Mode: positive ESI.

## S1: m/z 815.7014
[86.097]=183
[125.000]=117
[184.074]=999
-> Lipid: SM 42:1;O2 (C47H95N2O6P, [M+H]+). Only the total of carbons and double bonds is known. It comes off at 691 s.
Fragment ions: m/z 86.097 C5H12N+ | m/z 125.000 C2H6O4P+ | m/z 184.074 C5H15NO4P+

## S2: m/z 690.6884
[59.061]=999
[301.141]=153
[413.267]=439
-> No confident match or formula. It comes off at 697 s.

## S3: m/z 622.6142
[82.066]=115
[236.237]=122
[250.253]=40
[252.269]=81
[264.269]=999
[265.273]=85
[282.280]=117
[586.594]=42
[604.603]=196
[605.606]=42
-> [M+H]+ of Cer 18:1;O2/22:0, C40H79NO3 (rule-based lipid annotation). It comes off at 697 s.
Fragment ions: m/z 82.066 C5H8N+ | m/z 252.269 C17H34N+ | m/z 264.269 C18H34N+ | m/z 282.280 C18H36NO+ | m/z 586.594 C40H76NO+ loss of 2 H2O | m/z 604.603 C40H78NO2+ loss of H2O

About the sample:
Source: Homo sapiens
Preparation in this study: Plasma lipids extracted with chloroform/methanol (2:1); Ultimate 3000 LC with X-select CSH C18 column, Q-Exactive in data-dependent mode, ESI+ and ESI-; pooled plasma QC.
Material: plasma
Extract: chloroform/methanol (2:1)
Method: positive mode (ESI+)
Study: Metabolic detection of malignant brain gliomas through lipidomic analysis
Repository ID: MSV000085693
